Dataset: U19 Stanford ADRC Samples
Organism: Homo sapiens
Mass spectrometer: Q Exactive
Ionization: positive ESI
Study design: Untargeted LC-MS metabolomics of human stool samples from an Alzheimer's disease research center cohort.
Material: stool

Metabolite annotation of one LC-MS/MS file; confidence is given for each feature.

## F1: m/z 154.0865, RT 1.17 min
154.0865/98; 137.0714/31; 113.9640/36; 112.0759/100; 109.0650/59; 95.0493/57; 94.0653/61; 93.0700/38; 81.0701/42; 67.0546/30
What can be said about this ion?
Composition C8H12NO2+; not identified further.
Assigned peaks: 154.0865 = C8H12NO2+ precursor; 112.0759 = C6H10NO+; 109.0650 = C7H9O+; 95.0493 = C6H7O+; 94.0653 = C6H8N+; 93.0700 = C7H9+; 81.0701 = C6H9+; 67.0546 = C5H7+

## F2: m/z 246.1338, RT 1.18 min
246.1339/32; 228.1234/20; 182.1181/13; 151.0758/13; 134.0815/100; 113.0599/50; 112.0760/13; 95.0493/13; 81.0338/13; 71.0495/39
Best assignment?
Ion C11H20NO5+, likely [M+H]+ of C11H19NO5; structure open.
Structure candidates for C11H19NO5 [M+H]+, most likely first: CC(=CC(=O)NCCCC(O)C(=O)O)CCO (in silico): 16%; other: 84%
Assigned peaks: 246.1339 = C11H20NO5+ precursor; 228.1234 = C11H18NO4+; 182.1181 = C10H16NO2+; 151.0758 = C9H11O2+; 134.0815 = C5H12NO3+; 113.0599 = C6H9O2+; 112.0760 = C6H10NO+; 95.0493 = C6H7O+; 81.0338 = C5H5O+; 71.0495 = C4H7O+

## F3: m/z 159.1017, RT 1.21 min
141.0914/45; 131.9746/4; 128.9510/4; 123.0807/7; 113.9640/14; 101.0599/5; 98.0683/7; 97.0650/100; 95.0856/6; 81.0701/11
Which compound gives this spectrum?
Ion C8H15O3+, likely [M+H]+ of C8H14O3; structure open.
Assigned peaks: 141.0914 = C8H13O2+; 123.0807 = C8H11O+; 101.0599 = C5H9O2+; 97.0650 = C6H9O+; 95.0856 = C7H11+; 81.0701 = C6H9+

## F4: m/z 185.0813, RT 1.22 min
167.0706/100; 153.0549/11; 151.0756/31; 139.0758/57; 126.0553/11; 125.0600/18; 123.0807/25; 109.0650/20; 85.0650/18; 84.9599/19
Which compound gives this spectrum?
Composition C9H13O4+; not identified further.
Assigned peaks: 167.0706 = C9H11O3+; 153.0549 = C8H9O3+; 139.0758 = C8H11O2+; 125.0600 = C7H9O2+; 123.0807 = C8H11O+; 109.0650 = C7H9O+; 85.0650 = C5H9O+

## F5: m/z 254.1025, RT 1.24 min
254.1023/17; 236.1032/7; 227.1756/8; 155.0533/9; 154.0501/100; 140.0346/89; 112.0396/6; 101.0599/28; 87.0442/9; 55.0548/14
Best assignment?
Composition C12H16NO5+; not identified further.
Assigned peaks: 254.1023 = C12H16NO5+ precursor; 154.0501 = C7H8NO3+; 140.0346 = C6H6NO3+; 112.0396 = C5H6NO2+; 101.0599 = C5H9O2+; 87.0442 = C4H7O2+; 55.0548 = C4H7+

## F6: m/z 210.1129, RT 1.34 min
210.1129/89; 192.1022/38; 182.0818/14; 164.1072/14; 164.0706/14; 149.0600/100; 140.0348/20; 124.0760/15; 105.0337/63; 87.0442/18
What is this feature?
Ion C11H16NO3+, likely [M+H]+ of C11H15NO3; structure open.
Structure candidates for C11H15NO3 [M+H]+, most likely first: N,N-bis(2-hydroxyethyl)benzamide, O=C(c1ccccc1)N(CCO)CCO: 17%; other: 83%
Assigned peaks: 210.1129 = C11H16NO3+ precursor; 192.1022 = C11H14NO2+; 182.0818 = C9H12NO3+; 164.1072 = C10H14NO+; 164.0706 = C9H10NO2+; 149.0600 = C9H9O2+; 140.0348 = C6H6NO3+; 124.0760 = C7H10NO+; 105.0337 = C7H5O+; 87.0442 = C4H7O2+

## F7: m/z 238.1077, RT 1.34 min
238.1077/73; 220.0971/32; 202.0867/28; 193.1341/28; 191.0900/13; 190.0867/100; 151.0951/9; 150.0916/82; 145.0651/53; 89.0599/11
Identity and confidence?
Composition C12H16NO4+; not identified further.
Assigned peaks: 238.1077 = C12H16NO4+ precursor; 220.0971 = C12H14NO3+; 202.0867 = C12H12NO2+; 190.0867 = C11H12NO2+; 150.0916 = C9H12NO+; 145.0651 = C10H9O+; 89.0599 = C4H9O2+

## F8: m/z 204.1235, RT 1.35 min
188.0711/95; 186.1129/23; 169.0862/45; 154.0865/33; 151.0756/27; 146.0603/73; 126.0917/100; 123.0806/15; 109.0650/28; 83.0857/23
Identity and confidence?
Composition C9H18NO4+; not identified further.
Assigned peaks: 186.1129 = C9H16NO3+; 169.0862 = C9H13O3+; 154.0865 = C8H12NO2+; 151.0756 = C9H11O2+; 126.0917 = C7H12NO+; 123.0806 = C8H11O+; 109.0650 = C7H9O+; 83.0857 = C6H11+

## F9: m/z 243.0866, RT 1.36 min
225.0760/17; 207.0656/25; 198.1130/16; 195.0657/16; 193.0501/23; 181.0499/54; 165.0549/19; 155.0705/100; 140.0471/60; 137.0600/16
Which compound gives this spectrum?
Ion C11H15O6+, likely [M+H]+ of C11H14O6; structure open. Likely class: Organooxygen compounds.
Structure candidates for C11H14O6 [M+H]+, most likely first: 2,3-dihydroxy-1-(4-hydroxy-3,5-dimethoxyphenyl)propan-1-one, COc1cc(C(=O)C(O)CO)cc(OC)c1O: 48%; methyl 2-hydroxy-2-(4-hydroxy-3,5-dimethoxyphenyl)acetate, COC(=O)C(O)c1cc(OC)c(O)c(OC)c1: 4%; other: 48%
Assigned peaks: 225.0760 = C11H13O5+; 207.0656 = C11H11O4+; 195.0657 = C10H11O4+; 193.0501 = C10H9O4+; 181.0499 = C9H9O4+; 165.0549 = C9H9O3+; 155.0705 = C8H11O3+; 140.0471 = C7H8O3+•; 137.0600 = C8H9O2+

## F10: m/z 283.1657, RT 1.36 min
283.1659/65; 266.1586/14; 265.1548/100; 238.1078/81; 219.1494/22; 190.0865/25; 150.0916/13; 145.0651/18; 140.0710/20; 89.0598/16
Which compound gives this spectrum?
Composition C14H23N2O4+; not identified further.
Assigned peaks: 283.1659 = C14H23N2O4+ precursor; 265.1548 = C14H21N2O3+; 238.1078 = C12H16NO4+; 219.1494 = C13H19N2O+; 190.0865 = C11H12NO2+; 150.0916 = C9H12NO+; 145.0651 = C10H9O+; 140.0710 = C7H10NO2+

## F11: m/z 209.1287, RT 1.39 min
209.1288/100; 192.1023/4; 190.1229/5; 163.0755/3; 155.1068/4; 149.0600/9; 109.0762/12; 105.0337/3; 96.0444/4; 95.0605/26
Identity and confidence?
Composition C11H17N2O2+; not identified further.
Assigned peaks: 209.1288 = C11H17N2O2+ precursor; 192.1023 = C11H14NO2+; 163.0755 = C10H11O2+; 155.1068 = C9H15O2+; 149.0600 = C9H9O2+; 109.0762 = C6H9N2+; 105.0337 = C7H5O+; 96.0444 = C5H6NO+; 95.0605 = C5H7N2+

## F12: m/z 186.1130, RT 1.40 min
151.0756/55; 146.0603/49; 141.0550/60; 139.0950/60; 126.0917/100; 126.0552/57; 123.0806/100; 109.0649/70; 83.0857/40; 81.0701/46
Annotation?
Composition C9H16NO3+; not identified further.
Assigned peaks: 151.0756 = C9H11O2+; 141.0550 = C7H9O3+; 126.0917 = C7H12NO+; 126.0552 = C6H8NO2+; 123.0806 = C8H11O+; 109.0649 = C7H9O+; 83.0857 = C6H11+; 81.0701 = C6H9+

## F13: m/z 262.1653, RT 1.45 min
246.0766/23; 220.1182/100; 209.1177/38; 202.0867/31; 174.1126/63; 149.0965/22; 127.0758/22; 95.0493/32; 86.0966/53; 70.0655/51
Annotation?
Composition C12H24NO5+; not identified further.
Assigned peaks: 220.1182 = C9H18NO5+; 209.1177 = C12H17O3+; 174.1126 = C8H16NO3+; 149.0965 = C10H13O+; 127.0758 = C7H11O2+; 95.0493 = C6H7O+

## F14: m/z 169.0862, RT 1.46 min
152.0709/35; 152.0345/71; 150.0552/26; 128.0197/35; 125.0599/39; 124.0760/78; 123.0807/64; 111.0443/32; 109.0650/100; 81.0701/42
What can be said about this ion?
Ion C9H13O3+, likely [M+H]+ of C9H12O3; structure open.
Assigned peaks: 125.0599 = C7H9O2+; 123.0807 = C8H11O+; 111.0443 = C6H7O2+; 109.0650 = C7H9O+; 81.0701 = C6H9+

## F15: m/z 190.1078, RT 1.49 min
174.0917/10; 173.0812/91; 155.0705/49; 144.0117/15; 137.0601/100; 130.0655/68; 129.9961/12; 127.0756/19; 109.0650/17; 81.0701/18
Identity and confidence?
Ion C8H16NO4+, likely [M+NH4]+ of C8H12O4; structure open.
Assigned peaks: 173.0812 = C8H13O4+; 155.0705 = C8H11O3+; 137.0601 = C8H9O2+; 127.0756 = C7H11O2+; 109.0650 = C7H9O+; 81.0701 = C6H9+

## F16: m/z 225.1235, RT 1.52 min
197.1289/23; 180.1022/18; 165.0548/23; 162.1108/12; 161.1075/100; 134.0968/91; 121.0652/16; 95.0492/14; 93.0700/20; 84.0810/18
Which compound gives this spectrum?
Ion C11H17N2O3+, likely [M+H]+ of C11H16N2O3; structure open.
Structure candidates for C11H16N2O3 [M+H]+, most likely first: 2-amino-6-(2-formylpyrrol-1-yl)hexanoic acid, NC(CCCCn1cccc1C=O)C(=O)O: 20%; O=CNC(CCCCn1cccc1)C(=O)O (in silico): 5%; other: 75%
Assigned peaks: 197.1289 = C10H17N2O2+; 180.1022 = C10H14NO2+; 165.0548 = C9H9O3+; 161.1075 = C10H13N2+; 134.0968 = C9H12N+; 121.0652 = C8H9O+; 95.0492 = C6H7O+; 93.0700 = C7H9+; 84.0810 = C5H10N+

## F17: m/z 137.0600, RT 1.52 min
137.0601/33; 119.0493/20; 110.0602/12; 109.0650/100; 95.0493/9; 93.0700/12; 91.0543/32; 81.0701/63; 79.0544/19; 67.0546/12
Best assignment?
Composition C8H9O2+; not identified further.
Assigned peaks: 137.0601 = C8H9O2+ precursor; 119.0493 = C8H7O+; 109.0650 = C7H9O+; 95.0493 = C6H7O+; 93.0700 = C7H9+; 91.0543 = C7H7+; 81.0701 = C6H9+; 79.0544 = C6H7+; 67.0546 = C5H7+

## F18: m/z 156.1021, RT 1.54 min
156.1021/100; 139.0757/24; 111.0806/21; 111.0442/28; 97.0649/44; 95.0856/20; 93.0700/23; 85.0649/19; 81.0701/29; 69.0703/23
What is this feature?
Composition C8H14NO2+; not identified further.
Assigned peaks: 156.1021 = C8H14NO2+ precursor; 139.0757 = C8H11O2+; 111.0806 = C7H11O+; 111.0442 = C6H7O2+; 97.0649 = C6H9O+; 95.0856 = C7H11+; 93.0700 = C7H9+; 85.0649 = C5H9O+; 81.0701 = C6H9+; 69.0703 = C5H9+

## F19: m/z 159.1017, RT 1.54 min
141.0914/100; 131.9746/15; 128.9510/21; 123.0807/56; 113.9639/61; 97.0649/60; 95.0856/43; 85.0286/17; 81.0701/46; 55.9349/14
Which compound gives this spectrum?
Ion C8H15O3+, likely [M+H]+ of C8H14O3; structure open.
Assigned peaks: 141.0914 = C8H13O2+; 123.0807 = C8H11O+; 97.0649 = C6H9O+; 95.0856 = C7H11+; 85.0286 = C4H5O2+; 81.0701 = C6H9+

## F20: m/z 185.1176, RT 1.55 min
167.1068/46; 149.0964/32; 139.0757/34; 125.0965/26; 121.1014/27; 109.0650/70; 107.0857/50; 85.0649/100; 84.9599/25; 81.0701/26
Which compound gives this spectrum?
Ion C10H17O3+, likely [M+H]+ of C10H16O3; structure open.
Structure candidates for C10H16O3 [M+H]+, most likely first: 3-isopropenyl-6-oxoheptanoic acid, C=C(C)C(CCC(C)=O)CC(=O)O: 14%; other: 86%
Assigned peaks: 167.1068 = C10H15O2+; 149.0964 = C10H13O+; 139.0757 = C8H11O2+; 125.0965 = C8H13O+; 121.1014 = C9H13+; 109.0650 = C7H9O+; 107.0857 = C8H11+; 85.0649 = C5H9O+; 81.0701 = C6H9+

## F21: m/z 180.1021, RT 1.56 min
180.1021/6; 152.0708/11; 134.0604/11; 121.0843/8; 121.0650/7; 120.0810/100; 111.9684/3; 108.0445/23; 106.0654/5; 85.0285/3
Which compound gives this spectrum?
Ion C10H14NO2+, likely [M+H]+ of C10H13NO2; structure open.
Structure candidates for C10H13NO2 [M+H]+, most likely first: N-[4-(2-hydroxyethyl)phenyl]acetamide, CC(=O)Nc1ccc(CCO)cc1: 6%; Methyl l-phenylalaninate, COC(=O)C(N)Cc1ccccc1: 4%; other: 90%
Assigned peaks: 180.1021 = C10H14NO2+ precursor; 152.0708 = C8H10NO2+; 134.0604 = C8H8NO+; 121.0650 = C8H9O+; 120.0810 = C8H10N+; 108.0445 = C6H6NO+; 106.0654 = C7H8N+

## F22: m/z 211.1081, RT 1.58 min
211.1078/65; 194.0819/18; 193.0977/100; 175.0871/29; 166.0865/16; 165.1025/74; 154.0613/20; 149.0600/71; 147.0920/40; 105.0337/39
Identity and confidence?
Composition C10H15N2O3+; not identified further.
Assigned peaks: 211.1078 = C10H15N2O3+ precursor; 194.0819 = C10H12NO3+; 193.0977 = C10H13N2O2+; 175.0871 = C10H11N2O+; 166.0865 = C9H12NO2+; 165.1025 = C9H13N2O+; 149.0600 = C9H9O2+; 147.0920 = C9H11N2+; 105.0337 = C7H5O+

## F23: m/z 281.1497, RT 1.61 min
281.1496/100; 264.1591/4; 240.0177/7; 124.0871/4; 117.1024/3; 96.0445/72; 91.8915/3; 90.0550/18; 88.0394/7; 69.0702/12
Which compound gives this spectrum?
Best ion formula, uncertain: C14H21N2O4+.
Assigned peaks: 281.1496 = C14H21N2O4+ precursor; 117.1024 = C5H13N2O+; 96.0445 = C5H6NO+; 90.0550 = C3H8NO2+; 88.0394 = C3H6NO2+; 69.0702 = C5H9+

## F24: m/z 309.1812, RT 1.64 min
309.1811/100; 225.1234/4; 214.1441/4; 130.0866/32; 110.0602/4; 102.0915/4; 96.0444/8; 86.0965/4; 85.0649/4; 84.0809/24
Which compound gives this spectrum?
Best ion formula, uncertain: C16H25N2O4+.
Assigned peaks: 309.1811 = C16H25N2O4+ precursor; 225.1234 = C11H17N2O3+; 214.1441 = C11H20NO3+; 130.0866 = C6H12NO2+; 110.0602 = C6H8NO+; 102.0915 = C5H12NO+; 96.0444 = C5H6NO+; 86.0965 = C5H12N+; 85.0649 = C5H9O+; 84.0809 = C5H10N+

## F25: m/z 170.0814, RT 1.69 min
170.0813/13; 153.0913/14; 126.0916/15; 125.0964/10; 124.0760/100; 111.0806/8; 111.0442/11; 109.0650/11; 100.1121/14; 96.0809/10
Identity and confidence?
Composition C8H12NO3+; not identified further.
Assigned peaks: 170.0813 = C8H12NO3+ precursor; 126.0916 = C7H12NO+; 124.0760 = C7H10NO+; 111.0806 = C7H11O+; 111.0442 = C6H7O2+; 109.0650 = C7H9O+; 96.0809 = C6H10N+

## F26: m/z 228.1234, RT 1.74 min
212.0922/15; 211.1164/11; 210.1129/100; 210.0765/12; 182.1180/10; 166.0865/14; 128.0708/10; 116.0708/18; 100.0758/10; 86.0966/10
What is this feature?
Composition C11H18NO4+; not identified further.
Assigned peaks: 212.0922 = C10H14NO4+; 210.1129 = C11H16NO3+; 182.1180 = C10H16NO2+; 166.0865 = C9H12NO2+; 128.0708 = C6H10NO2+; 116.0708 = C5H10NO2+; 100.0758 = C5H10NO+; 86.0966 = C5H12N+

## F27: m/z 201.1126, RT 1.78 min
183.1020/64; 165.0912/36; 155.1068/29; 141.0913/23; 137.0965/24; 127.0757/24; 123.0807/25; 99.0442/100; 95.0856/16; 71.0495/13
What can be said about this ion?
Ion C10H17O4+, likely [M+H]+ of C10H16O4; structure open.
Structure candidates for C10H16O4 [M+H]+, most likely first: 6,9-dioxo-decanoic acid, CC(=O)CCC(=O)CCCCC(=O)O: 31%; other: 69%
Assigned peaks: 183.1020 = C10H15O3+; 165.0912 = C10H13O2+; 155.1068 = C9H15O2+; 141.0913 = C8H13O2+; 137.0965 = C9H13O+; 127.0757 = C7H11O2+; 123.0807 = C8H11O+; 99.0442 = C5H7O2+; 95.0856 = C7H11+; 71.0495 = C4H7O+

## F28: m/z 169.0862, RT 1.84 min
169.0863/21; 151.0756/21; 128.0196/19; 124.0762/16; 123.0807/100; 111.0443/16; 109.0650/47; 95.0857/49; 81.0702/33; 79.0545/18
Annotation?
Composition C9H13O3+; not identified further.
Assigned peaks: 169.0863 = C9H13O3+ precursor; 151.0756 = C9H11O2+; 123.0807 = C8H11O+; 111.0443 = C6H7O2+; 109.0650 = C7H9O+; 95.0857 = C7H11+; 81.0702 = C6H9+; 79.0545 = C6H7+

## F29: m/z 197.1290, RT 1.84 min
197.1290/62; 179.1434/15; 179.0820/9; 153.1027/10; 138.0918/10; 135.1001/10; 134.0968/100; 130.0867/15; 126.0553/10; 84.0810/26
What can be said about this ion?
Ion C10H17N2O2+, likely [M+H]+ of C10H16N2O2; structure open. Likely class: Carboxylic acids and derivatives.
Structure candidates for C10H16N2O2 [M+H]+, most likely first: alpha-Amino-1H-pyrrole-1-hexanoic acid, NC(CCCCn1cccc1)C(=O)O: 43%; Amyclenomycin, NC1C=CC(CCC(N)C(=O)O)C=C1: 4%; other: 53%
Assigned peaks: 197.1290 = C10H17N2O2+ precursor; 153.1027 = C8H13N2O+; 138.0918 = C8H12NO+; 134.0968 = C9H12N+; 130.0867 = C6H12NO2+; 126.0553 = C6H8NO2+; 84.0810 = C5H10N+

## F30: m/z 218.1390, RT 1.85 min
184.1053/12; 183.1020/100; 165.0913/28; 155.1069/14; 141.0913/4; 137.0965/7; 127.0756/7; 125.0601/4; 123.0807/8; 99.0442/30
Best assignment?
Ion C10H20NO4+, likely [M+NH4]+ of C10H16O4; structure open.
Structure candidates for C10H16O4 [M+NH4]+, most likely first: 6,9-dioxo-decanoic acid, CC(=O)CCC(=O)CCCCC(=O)O: 18%; other: 82%
Assigned peaks: 183.1020 = C10H15O3+; 165.0913 = C10H13O2+; 155.1069 = C9H15O2+; 141.0913 = C8H13O2+; 137.0965 = C9H13O+; 127.0756 = C7H11O2+; 123.0807 = C8H11O+; 99.0442 = C5H7O2+

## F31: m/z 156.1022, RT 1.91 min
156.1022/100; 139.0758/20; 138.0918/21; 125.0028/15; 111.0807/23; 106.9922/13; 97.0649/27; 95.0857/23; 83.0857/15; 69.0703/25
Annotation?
Composition C8H14NO2+; not identified further.
Assigned peaks: 156.1022 = C8H14NO2+ precursor; 139.0758 = C8H11O2+; 138.0918 = C8H12NO+; 111.0807 = C7H11O+; 97.0649 = C6H9O+; 95.0857 = C7H11+; 83.0857 = C6H11+; 69.0703 = C5H9+

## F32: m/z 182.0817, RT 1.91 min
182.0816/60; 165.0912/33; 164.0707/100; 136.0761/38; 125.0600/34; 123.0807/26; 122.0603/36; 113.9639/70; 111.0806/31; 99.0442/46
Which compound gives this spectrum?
Composition C9H12NO3+; not identified further.
Assigned peaks: 182.0816 = C9H12NO3+ precursor; 164.0707 = C9H10NO2+; 136.0761 = C8H10NO+; 125.0600 = C7H9O2+; 123.0807 = C8H11O+; 122.0603 = C7H8NO+; 111.0806 = C7H11O+; 99.0442 = C5H7O2+

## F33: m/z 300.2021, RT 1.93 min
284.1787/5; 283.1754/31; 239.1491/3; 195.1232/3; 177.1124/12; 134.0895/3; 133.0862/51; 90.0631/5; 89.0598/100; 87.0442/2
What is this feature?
Best structure, with high confidence: Hexaethylene glycol, OCCOCCOCCOCCOCCOCCO (C12H26O7, [M+NH4]+). Likely class: Organooxygen compounds.
Structure candidates for C12H26O7 [M+NH4]+, most likely first: Hexaethylene glycol, OCCOCCOCCOCCOCCOCCO: 94%; other: 6%
Assigned peaks: 283.1754 = C12H27O7+; 133.0862 = C6H13O3+ from *CCOCCOCCO; 89.0598 = C4H9O2+ from *CCOCCO

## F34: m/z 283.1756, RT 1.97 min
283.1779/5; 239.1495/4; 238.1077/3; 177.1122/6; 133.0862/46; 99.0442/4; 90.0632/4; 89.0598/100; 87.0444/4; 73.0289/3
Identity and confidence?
Putatively Hexaethylene glycol (C12H26O7, [M+H]+): OCCOCCOCCOCCOCCOCCO. Class: Organic oxygen compounds / Organooxygen compounds. May be an in-source fragment of F33.
Assigned peaks: 283.1779 = C12H27O7+ precursor; 239.1495 = C10H23O6+; 177.1122 = C8H17O4+ from *CCOCCOCCOCCO; 133.0862 = C6H13O3+ from *CCOCCOCCO; 89.0598 = C4H9O2+ from *CCOCCO; 87.0444 = C4H7O2+

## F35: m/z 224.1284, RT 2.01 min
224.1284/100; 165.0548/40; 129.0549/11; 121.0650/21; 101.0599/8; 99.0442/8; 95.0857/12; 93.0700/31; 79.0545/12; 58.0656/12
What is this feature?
Composition C12H18NO3+; not identified further.
Assigned peaks: 224.1284 = C12H18NO3+ precursor; 165.0548 = C9H9O3+; 129.0549 = C6H9O3+; 121.0650 = C8H9O+; 101.0599 = C5H9O2+; 99.0442 = C5H7O2+; 95.0857 = C7H11+; 93.0700 = C7H9+; 79.0545 = C6H7+

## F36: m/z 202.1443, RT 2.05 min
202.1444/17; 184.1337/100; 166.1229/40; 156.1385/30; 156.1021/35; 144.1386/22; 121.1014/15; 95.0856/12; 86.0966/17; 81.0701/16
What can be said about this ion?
Ion C10H20NO3+, likely [M+H]+ of C10H19NO3; structure open.
Assigned peaks: 202.1444 = C10H20NO3+ precursor; 184.1337 = C10H18NO2+; 166.1229 = C10H16NO+; 156.1385 = C9H18NO+; 156.1021 = C8H14NO2+; 144.1386 = C8H18NO+; 121.1014 = C9H13+; 95.0856 = C7H11+; 86.0966 = C5H12N+; 81.0701 = C6H9+

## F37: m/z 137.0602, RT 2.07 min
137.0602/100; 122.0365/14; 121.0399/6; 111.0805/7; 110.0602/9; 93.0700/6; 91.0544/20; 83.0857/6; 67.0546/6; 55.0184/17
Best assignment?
Composition C8H9O2+; not identified further.
Assigned peaks: 137.0602 = C8H9O2+ precursor; 122.0365 = C7H6O2+•; 93.0700 = C7H9+; 91.0544 = C7H7+; 67.0546 = C5H7+; 55.0184 = C3H3O+

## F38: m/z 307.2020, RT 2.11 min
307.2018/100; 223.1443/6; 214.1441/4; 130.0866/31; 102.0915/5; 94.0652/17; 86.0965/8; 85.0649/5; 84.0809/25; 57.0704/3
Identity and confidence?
Composition C17H27N2O3+; not identified further. Likely class: Carboxylic acids and derivatives.
Assigned peaks: 307.2018 = C17H27N2O3+ precursor; 223.1443 = C12H19N2O2+; 214.1441 = C11H20NO3+; 130.0866 = C6H12NO2+; 102.0915 = C5H12NO+; 94.0652 = C6H8N+; 86.0965 = C5H12N+; 85.0649 = C5H9O+; 84.0809 = C5H10N+; 57.0704 = C4H9+
